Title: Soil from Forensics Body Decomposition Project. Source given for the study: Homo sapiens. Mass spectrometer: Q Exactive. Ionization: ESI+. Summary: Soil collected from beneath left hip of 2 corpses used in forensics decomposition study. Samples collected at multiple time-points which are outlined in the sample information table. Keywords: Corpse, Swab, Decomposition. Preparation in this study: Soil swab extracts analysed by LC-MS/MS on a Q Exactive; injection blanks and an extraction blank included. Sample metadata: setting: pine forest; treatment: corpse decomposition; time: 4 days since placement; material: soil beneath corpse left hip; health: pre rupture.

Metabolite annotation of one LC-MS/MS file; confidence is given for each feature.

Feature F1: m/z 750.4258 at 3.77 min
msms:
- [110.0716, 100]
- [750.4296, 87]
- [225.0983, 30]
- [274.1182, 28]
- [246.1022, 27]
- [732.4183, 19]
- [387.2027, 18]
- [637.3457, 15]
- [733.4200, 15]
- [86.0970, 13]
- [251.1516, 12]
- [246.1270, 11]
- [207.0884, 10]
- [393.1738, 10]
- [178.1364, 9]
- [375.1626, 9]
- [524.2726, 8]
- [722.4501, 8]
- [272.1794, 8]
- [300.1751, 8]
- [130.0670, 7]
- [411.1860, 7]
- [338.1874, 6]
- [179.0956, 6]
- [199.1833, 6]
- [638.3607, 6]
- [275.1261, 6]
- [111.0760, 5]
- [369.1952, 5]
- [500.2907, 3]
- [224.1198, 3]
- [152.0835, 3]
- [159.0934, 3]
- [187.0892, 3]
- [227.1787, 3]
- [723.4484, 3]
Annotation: Formula only (level 4): C47H54F3N3O2, [M+H]+.
Peak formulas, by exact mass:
m/z 750.4296 C47H55F3N3O2+ precursor
m/z 733.4200 C47H54F3N3O+•
m/z 732.4183 C47H53F3N3O+
m/z 637.3457 C41H44F3N2O+
m/z 387.2027 C23H26F3N2+
m/z 369.1952 C25H25N2O+
m/z 338.1874 C20H24N3O2+
m/z 272.1794 C13H23FN3O2+
m/z 246.1270 C18H16N+
m/z 246.1022 C16H12N3+
m/z 178.1364 C7H17FN3O+
m/z 130.0670 C6H9FNO+
m/z 86.0970 C5H12N+

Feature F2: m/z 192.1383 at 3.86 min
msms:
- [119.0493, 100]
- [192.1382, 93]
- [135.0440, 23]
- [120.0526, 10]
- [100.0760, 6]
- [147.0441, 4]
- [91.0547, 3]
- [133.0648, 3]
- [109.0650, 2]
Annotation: Composition C12H18NO+; not identified further. Likely class: Benzene and substituted derivatives. Estimated probability 1.00.
Peak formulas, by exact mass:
m/z 192.1382 C12H18NO+ precursor
m/z 119.0493 C8H7O+
m/z 100.0760 C5H10NO+

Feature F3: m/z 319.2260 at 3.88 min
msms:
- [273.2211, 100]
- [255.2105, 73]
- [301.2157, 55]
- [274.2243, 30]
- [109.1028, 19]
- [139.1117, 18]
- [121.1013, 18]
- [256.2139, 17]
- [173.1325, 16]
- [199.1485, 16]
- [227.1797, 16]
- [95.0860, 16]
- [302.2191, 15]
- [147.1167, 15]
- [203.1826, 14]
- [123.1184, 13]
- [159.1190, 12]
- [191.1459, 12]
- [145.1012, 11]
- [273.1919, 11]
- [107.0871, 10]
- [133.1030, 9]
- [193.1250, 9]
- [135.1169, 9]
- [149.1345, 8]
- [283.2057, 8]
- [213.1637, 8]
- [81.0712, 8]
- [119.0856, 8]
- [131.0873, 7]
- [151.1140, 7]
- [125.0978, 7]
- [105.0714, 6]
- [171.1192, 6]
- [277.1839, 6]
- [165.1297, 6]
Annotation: C20H30O3, [M+H]+: Steviol or an isomer (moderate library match). C=C1CC23CCC4C(C)(C(=O)O)CCCC4(C)C2CCC1(O)C3. (Prenol lipids).
Peak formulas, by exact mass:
m/z 301.2157 C20H29O2+
m/z 283.2057 C20H27O+
m/z 273.2211 C19H29O+
m/z 255.2105 C19H27+
m/z 227.1797 C17H23+
m/z 213.1637 C16H21+
m/z 199.1485 C15H19+
m/z 173.1325 C13H17+
m/z 147.1167 C11H15+
m/z 145.1012 C11H13+
m/z 139.1117 C9H15O+
m/z 135.1169 C10H15+
m/z 121.1013 C9H13+
m/z 119.0856 C9H11+
m/z 95.0860 C7H11+
m/z 81.0712 C6H9+

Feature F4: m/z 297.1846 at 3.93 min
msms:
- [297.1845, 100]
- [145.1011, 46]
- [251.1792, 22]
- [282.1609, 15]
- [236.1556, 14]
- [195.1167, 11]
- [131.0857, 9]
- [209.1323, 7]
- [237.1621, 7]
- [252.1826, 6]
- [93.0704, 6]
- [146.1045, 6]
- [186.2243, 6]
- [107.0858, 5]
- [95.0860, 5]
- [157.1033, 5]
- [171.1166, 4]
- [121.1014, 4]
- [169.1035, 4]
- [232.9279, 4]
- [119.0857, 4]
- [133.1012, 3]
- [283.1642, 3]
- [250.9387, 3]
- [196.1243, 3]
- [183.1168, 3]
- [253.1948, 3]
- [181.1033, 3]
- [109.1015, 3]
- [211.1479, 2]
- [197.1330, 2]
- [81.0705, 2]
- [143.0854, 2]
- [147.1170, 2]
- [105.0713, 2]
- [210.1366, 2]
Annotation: Composition C20H25O2+; not identified further. Likely class: Prenol lipids. Estimated probability 1.00.
Peak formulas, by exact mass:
m/z 297.1845 C20H25O2+ precursor
m/z 282.1609 C19H22O2+•
m/z 253.1948 C19H25+
m/z 251.1792 C19H23+
m/z 236.1556 C18H20+•
m/z 211.1479 C16H19+
m/z 209.1323 C16H17+
m/z 197.1330 C15H17+
m/z 195.1167 C15H15+
m/z 183.1168 C14H15+
m/z 171.1166 C13H15+
m/z 147.1170 C11H15+
m/z 145.1011 C11H13+
m/z 143.0854 C11H11+
m/z 133.1012 C10H13+
m/z 131.0857 C10H11+
m/z 121.1014 C9H13+
m/z 119.0857 C9H11+
m/z 109.1015 C8H13+
m/z 107.0858 C8H11+
m/z 95.0860 C7H11+
m/z 93.0704 C7H9+
m/z 81.0705 C6H9+

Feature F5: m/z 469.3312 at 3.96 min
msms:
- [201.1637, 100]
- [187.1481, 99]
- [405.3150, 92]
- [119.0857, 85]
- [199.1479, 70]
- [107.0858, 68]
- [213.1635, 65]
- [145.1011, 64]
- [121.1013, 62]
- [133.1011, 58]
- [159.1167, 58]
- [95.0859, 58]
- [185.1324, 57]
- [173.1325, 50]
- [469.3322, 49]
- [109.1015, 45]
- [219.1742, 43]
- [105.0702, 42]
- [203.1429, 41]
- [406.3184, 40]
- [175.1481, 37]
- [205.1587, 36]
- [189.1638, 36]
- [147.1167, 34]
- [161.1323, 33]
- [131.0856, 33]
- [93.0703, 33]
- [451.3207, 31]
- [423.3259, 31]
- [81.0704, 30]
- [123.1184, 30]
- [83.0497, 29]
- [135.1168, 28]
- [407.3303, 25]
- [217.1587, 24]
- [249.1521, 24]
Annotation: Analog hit: a known compound | C=C(C)C1CCC2(C(=O)O)CCC3(C)C(CCC4C5(C)CCC(=O)C(C)(C)C5C(O)CC43C)C12 | [M+H]+ | delta -2.0157 | -H2. (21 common, 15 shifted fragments) Likely C30H44O4, observed as [M+H]+. Reads as two fewer hydrogens (one more ring or double bond). The formula is firmer than the structure.
Peak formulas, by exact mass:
m/z 469.3322 C30H45O4+ precursor
m/z 451.3207 C30H43O3+
m/z 407.3303 C29H43O+
m/z 405.3150 C29H41O+
m/z 219.1742 C15H23O+
m/z 217.1587 C15H21O+
m/z 213.1635 C16H21+
m/z 205.1587 C14H21O+
m/z 203.1429 C14H19O+
m/z 201.1637 C15H21+
m/z 199.1479 C15H19+
m/z 189.1638 C14H21+
m/z 187.1481 C14H19+
m/z 185.1324 C14H17+
m/z 175.1481 C13H19+
m/z 173.1325 C13H17+
m/z 161.1323 C12H17+
m/z 159.1167 C12H15+
m/z 147.1167 C11H15+
m/z 145.1011 C11H13+
m/z 135.1168 C10H15+
m/z 133.1011 C10H13+
m/z 131.0856 C10H11+
m/z 121.1013 C9H13+
m/z 119.0857 C9H11+
m/z 109.1015 C8H13+
m/z 107.0858 C8H11+
m/z 105.0702 C8H9+
m/z 95.0859 C7H11+
m/z 93.0703 C7H9+
m/z 81.0704 C6H9+

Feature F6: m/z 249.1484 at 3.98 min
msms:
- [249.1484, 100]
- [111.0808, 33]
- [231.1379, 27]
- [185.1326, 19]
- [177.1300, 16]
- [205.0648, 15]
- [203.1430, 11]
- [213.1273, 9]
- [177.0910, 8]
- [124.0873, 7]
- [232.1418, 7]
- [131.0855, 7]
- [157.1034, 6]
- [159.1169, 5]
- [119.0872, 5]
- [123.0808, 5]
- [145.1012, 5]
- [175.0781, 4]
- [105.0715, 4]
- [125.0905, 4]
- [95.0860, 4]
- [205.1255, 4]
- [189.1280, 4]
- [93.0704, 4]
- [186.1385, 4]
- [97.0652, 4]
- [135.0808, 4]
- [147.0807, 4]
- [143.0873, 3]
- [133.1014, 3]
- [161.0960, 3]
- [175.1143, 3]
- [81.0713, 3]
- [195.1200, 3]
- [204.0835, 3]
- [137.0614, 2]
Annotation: Composition C15H21O3+; not identified further. Likely class: Prenol lipids. Estimated probability 1.00.
Peak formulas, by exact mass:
m/z 249.1484 C15H21O3+ precursor
m/z 231.1379 C15H19O2+
m/z 213.1273 C15H17O+
m/z 203.1430 C14H19O+
m/z 189.1280 C13H17O+
m/z 185.1326 C14H17+
m/z 177.0910 C11H13O2+
m/z 161.0960 C11H13O+
m/z 159.1169 C12H15+
m/z 147.0807 C10H11O+
m/z 145.1012 C11H13+
m/z 135.0808 C9H11O+
m/z 133.1014 C10H13+
m/z 131.0855 C10H11+
m/z 123.0808 C8H11O+
m/z 111.0808 C7H11O+
m/z 97.0652 C6H9O+
m/z 95.0860 C7H11+
m/z 93.0704 C7H9+

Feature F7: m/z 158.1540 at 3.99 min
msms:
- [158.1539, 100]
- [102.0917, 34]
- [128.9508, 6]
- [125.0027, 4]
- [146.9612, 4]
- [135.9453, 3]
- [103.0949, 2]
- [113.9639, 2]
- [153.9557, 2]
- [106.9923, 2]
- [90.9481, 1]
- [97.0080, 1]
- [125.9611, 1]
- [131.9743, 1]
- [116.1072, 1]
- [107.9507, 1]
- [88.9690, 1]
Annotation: C9H20NO+; most likely C9H19NO as [M+H]+. No structure assigned. Estimated probability 0.97.
Peak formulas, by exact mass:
m/z 158.1539 C9H20NO+ precursor
m/z 102.0917 C5H12NO+

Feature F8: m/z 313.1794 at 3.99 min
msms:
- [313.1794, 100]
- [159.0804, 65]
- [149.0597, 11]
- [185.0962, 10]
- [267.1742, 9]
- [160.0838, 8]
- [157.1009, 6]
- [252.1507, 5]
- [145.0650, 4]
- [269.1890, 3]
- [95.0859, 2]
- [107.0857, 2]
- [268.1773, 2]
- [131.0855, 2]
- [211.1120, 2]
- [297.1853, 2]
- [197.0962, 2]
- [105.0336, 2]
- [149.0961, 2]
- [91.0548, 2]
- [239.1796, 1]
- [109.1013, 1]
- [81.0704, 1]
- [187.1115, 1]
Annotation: Composition C20H25O3+; not identified further. Likely class: Prenol lipids. Estimated probability 1.00.
Peak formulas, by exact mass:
m/z 313.1794 C20H25O3+ precursor
m/z 269.1890 C19H25O+
m/z 267.1742 C19H23O+
m/z 185.0962 C13H13O+
m/z 159.0804 C11H11O+
m/z 157.1009 C12H13+
m/z 149.0597 C9H9O2+
m/z 145.0650 C10H9O+

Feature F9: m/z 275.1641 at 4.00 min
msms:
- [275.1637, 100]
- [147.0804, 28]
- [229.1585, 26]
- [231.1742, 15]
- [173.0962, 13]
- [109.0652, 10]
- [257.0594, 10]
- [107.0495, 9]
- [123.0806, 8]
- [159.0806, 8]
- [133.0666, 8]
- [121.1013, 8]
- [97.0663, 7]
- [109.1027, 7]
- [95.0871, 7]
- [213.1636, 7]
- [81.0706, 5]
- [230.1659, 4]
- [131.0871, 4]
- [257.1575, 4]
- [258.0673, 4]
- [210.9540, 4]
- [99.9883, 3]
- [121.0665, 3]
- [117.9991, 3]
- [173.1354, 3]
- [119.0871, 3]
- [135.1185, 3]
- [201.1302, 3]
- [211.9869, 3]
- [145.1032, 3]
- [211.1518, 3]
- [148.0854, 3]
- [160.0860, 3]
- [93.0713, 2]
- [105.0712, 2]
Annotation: C17H23O3+; most likely C17H22O3 as [M+H]+. No structure assigned. Estimated probability 0.96.
Possible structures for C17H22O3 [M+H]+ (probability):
Podocarpic acid, CC1(C(=O)O)CCCC2(C)c3cc(O)ccc3CCC12 23%
CC1(C(=O)O)CCCC2(C)C3C=CC(=O)C=C3CCC12 (in silico) 3%
something else 74%
Peak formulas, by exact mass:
m/z 275.1637 C17H23O3+ precursor
m/z 231.1742 C16H23O+
m/z 230.1659 C16H22O+•
m/z 229.1585 C16H21O+
m/z 213.1636 C16H21+
m/z 173.0962 C12H13O+
m/z 159.0806 C11H11O+
m/z 147.0804 C10H11O+
m/z 123.0806 C8H11O+
m/z 121.1013 C9H13+
m/z 109.0652 C7H9O+
m/z 107.0495 C7H7O+
m/z 105.0712 C8H9+
m/z 93.0713 C7H9+
m/z 81.0706 C6H9+

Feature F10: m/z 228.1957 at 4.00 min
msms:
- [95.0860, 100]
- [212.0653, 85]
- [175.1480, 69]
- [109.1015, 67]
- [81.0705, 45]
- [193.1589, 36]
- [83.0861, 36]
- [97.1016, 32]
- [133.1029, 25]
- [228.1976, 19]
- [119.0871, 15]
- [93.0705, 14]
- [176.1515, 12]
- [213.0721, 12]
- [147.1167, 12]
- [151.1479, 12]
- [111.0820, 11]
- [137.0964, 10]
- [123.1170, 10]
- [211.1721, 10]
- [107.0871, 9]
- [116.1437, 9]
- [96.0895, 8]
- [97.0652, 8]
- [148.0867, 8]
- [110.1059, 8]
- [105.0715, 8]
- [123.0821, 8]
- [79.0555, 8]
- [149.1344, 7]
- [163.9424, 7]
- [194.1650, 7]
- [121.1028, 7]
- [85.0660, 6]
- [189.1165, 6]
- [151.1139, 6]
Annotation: Composition C13H26NO2+; not identified further. Estimated probability 0.99.
Peak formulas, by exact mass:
m/z 228.1976 C13H26NO2+ precursor
m/z 193.1589 C13H21O+
m/z 175.1480 C13H19+
m/z 151.1479 C11H19+
m/z 147.1167 C11H15+
m/z 123.1170 C9H15+
m/z 116.1437 C7H18N+
m/z 109.1015 C8H13+
m/z 97.1016 C7H13+
m/z 97.0652 C6H9O+
m/z 95.0860 C7H11+
m/z 93.0705 C7H9+
m/z 85.0660 C5H9O+
m/z 83.0861 C6H11+
m/z 81.0705 C6H9+
m/z 79.0555 C6H7+

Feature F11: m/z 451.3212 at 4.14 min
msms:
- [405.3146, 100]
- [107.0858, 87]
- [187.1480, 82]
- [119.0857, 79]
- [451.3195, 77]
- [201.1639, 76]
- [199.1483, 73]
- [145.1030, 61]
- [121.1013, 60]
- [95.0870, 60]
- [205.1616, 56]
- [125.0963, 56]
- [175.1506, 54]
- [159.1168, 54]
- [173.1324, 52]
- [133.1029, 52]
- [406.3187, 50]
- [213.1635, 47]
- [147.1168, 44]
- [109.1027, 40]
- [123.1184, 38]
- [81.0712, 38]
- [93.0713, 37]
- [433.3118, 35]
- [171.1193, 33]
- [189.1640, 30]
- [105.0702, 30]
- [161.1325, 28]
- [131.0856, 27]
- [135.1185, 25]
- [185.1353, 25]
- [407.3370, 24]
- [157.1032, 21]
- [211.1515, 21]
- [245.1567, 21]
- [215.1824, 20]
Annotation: Level 3: related to the [M+H-H2O]+ ion of 3-Hydroxy-11-ursen-28,13-olide, CC1CCC23CCC4(C)C5(C)CCC6C(C)(C)C(O)CCC6(C)C5C=CC4(OC2=O)C3C1C, with +O -H2 (+13.9793 Da). (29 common, 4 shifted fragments) Ion formula C30H43O3+. The link is tentative.
Peak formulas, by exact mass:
m/z 451.3195 C30H43O3+ precursor
m/z 405.3146 C29H41O+
m/z 213.1635 C16H21+
m/z 201.1639 C15H21+
m/z 199.1483 C15H19+
m/z 189.1640 C14H21+
m/z 187.1480 C14H19+
m/z 173.1324 C13H17+
m/z 161.1325 C12H17+
m/z 159.1168 C12H15+
m/z 147.1168 C11H15+
m/z 131.0856 C10H11+
m/z 121.1013 C9H13+
m/z 119.0857 C9H11+
m/z 107.0858 C8H11+
m/z 105.0702 C8H9+
m/z 93.0713 C7H9+
m/z 81.0712 C6H9+

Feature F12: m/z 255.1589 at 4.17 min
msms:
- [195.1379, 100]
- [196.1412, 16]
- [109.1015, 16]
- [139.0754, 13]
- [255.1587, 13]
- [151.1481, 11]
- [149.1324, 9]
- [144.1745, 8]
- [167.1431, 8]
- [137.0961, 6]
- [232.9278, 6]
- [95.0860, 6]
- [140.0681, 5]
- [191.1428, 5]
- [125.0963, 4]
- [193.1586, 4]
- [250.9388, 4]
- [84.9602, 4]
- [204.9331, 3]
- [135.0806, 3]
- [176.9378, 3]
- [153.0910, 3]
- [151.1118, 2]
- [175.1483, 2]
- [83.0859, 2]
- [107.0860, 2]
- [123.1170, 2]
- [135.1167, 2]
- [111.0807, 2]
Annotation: Composition C14H23O4+; not identified further. Estimated probability 0.99.
Peak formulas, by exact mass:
m/z 255.1587 C14H23O4+ precursor
m/z 195.1379 C12H19O2+
m/z 191.1428 C13H19O+
m/z 167.1431 C11H19O+
m/z 151.1481 C11H19+
m/z 149.1324 C11H17+
m/z 139.0754 C8H11O2+
m/z 137.0961 C9H13O+
m/z 125.0963 C8H13O+
m/z 109.1015 C8H13+
m/z 95.0860 C7H11+

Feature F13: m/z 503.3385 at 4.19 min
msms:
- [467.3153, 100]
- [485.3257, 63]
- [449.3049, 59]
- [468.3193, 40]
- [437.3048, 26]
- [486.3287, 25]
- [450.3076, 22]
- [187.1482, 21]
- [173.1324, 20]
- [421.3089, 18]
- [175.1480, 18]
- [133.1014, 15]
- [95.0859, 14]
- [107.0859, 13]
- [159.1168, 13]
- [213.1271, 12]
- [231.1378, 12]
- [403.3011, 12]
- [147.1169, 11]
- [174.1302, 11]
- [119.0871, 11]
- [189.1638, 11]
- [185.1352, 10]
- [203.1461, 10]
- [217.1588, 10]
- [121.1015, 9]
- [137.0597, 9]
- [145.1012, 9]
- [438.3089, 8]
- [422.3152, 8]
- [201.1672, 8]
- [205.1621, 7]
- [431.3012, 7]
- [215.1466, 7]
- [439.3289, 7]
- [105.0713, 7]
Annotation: Composition C30H47O6+; not identified further. Estimated probability 1.00.
Peak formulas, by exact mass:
m/z 485.3257 C30H45O5+
m/z 467.3153 C30H43O4+
m/z 449.3049 C30H41O3+
m/z 437.3048 C29H41O3+
m/z 421.3089 C29H41O2+
m/z 403.3011 C29H39O+
m/z 231.1378 C15H19O2+
m/z 217.1588 C15H21O+
m/z 213.1271 C15H17O+
m/z 189.1638 C14H21+
m/z 187.1482 C14H19+
m/z 175.1480 C13H19+
m/z 173.1324 C13H17+
m/z 159.1168 C12H15+
m/z 147.1169 C11H15+
m/z 145.1012 C11H13+
m/z 137.0597 C8H9O2+
m/z 133.1014 C10H13+
m/z 121.1015 C9H13+
m/z 107.0859 C8H11+
m/z 105.0713 C8H9+
m/z 95.0859 C7H11+

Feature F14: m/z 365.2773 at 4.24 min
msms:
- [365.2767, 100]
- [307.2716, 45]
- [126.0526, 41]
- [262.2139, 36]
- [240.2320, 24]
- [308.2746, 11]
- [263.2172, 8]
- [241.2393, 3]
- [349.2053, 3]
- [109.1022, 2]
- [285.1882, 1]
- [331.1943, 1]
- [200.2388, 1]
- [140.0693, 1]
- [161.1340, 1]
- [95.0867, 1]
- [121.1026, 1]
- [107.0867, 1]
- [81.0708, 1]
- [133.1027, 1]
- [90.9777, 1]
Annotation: [M+Na]+ of C19H38N2O3: Lauramidopropyl betaine, CCCCCCCCCCCC(=O)NCCC[N+](C)(C)CC(=O)[O-], or an isomer much like it. Likely class: Carboxylic acids and derivatives. Estimated probability 0.91.
Possible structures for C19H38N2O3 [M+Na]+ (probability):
Lauramidopropyl betaine, CCCCCCCCCCCC(=O)NCCC[N+](C)(C)CC(=O)[O-] 91%
something else 9%
Peak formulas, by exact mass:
m/z 365.2767 C19H38N2NaO3+ precursor
m/z 307.2716 C17H36N2NaO+
m/z 262.2139 C15H29NNaO+
m/z 240.2320 C15H30NO+
m/z 126.0526 C4H9NNaO2+
m/z 109.1022 C8H13+

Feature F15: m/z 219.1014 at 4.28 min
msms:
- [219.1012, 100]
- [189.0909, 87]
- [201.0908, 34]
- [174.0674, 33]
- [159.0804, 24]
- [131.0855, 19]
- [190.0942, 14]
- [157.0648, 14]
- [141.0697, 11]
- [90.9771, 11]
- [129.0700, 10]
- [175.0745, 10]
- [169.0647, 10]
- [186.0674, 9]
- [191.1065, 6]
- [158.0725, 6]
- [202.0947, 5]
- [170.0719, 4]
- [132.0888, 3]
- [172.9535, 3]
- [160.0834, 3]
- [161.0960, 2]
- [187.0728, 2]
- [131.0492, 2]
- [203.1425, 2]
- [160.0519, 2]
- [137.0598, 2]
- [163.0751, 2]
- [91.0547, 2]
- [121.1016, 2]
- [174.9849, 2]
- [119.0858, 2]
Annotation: Composition C13H15O3+; not identified further. Estimated probability 1.00.
Peak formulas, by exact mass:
m/z 219.1012 C13H15O3+ precursor
m/z 201.0908 C13H13O2+
m/z 191.1065 C12H15O2+
m/z 189.0909 C12H13O2+
m/z 186.0674 C12H10O2+•
m/z 175.0745 C11H11O2+
m/z 174.0674 C11H10O2+•
m/z 169.0647 C12H9O+
m/z 159.0804 C11H11O+
m/z 157.0648 C11H9O+
m/z 141.0697 C11H9+
m/z 131.0855 C10H11+
m/z 129.0700 C10H9+

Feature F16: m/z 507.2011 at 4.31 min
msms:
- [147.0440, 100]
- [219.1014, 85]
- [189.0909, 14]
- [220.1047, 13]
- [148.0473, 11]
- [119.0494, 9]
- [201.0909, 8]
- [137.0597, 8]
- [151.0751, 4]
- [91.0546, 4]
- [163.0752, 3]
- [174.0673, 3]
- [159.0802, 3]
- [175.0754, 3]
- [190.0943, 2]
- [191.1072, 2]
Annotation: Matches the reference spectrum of Lariciresinol p-coumarate. Formula C29H30O8, ion [M+H]+, structure COc1cc(CC2COC(c3ccc(O)c(OC)c3)C2COC(=O)C=Cc2ccc(O)cc2)ccc1O. Class: Furanoid lignans.
Peak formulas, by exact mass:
m/z 219.1014 C13H15O3+
m/z 201.0909 C13H13O2+
m/z 189.0909 C12H13O2+
m/z 163.0752 C10H11O2+
m/z 159.0802 C11H11O+
m/z 151.0751 C9H11O2+
m/z 147.0440 C9H7O2+ coumaroyl acylium
m/z 137.0597 C8H9O2+ (piece *Cc1ccc(O)c(OC)c1)
m/z 119.0494 C8H7O+ (piece *C=Cc1ccc(O)cc1)
m/z 91.0546 C7H7+ benzyl/tropylium

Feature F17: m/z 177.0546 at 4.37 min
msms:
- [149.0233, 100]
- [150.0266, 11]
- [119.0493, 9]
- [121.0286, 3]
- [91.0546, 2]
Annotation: Composition C10H9O3+; not identified further. Estimated probability 0.96.
Peak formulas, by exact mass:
m/z 149.0233 C8H5O3+
m/z 119.0493 C8H7O+

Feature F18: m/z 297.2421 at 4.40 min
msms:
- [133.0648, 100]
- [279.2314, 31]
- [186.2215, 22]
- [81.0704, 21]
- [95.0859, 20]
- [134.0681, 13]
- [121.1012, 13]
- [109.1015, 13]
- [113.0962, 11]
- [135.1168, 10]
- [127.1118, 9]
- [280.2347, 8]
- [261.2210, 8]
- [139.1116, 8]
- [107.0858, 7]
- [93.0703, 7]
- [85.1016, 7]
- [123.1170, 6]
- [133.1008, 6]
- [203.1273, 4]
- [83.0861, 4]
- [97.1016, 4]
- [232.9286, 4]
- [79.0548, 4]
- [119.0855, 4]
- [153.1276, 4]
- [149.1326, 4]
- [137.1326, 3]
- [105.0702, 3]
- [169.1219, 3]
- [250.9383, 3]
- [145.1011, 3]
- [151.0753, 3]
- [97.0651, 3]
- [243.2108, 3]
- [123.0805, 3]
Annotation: Composition C18H33O3+; not identified further. Estimated probability 1.00.
Peak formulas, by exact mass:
m/z 279.2314 C18H31O2+
m/z 261.2210 C18H29O+
m/z 139.1116 C9H15O+
m/z 135.1168 C10H15+
m/z 133.1008 C10H13+
m/z 133.0648 C9H9O+
m/z 127.1118 C8H15O+
m/z 123.1170 C9H15+
m/z 121.1012 C9H13+
m/z 113.0962 C7H13O+
m/z 109.1015 C8H13+
m/z 107.0858 C8H11+
m/z 97.1016 C7H13+
m/z 95.0859 C7H11+
m/z 93.0703 C7H9+
m/z 85.1016 C6H13+
m/z 83.0861 C6H11+
m/z 81.0704 C6H9+
m/z 79.0548 C6H7+
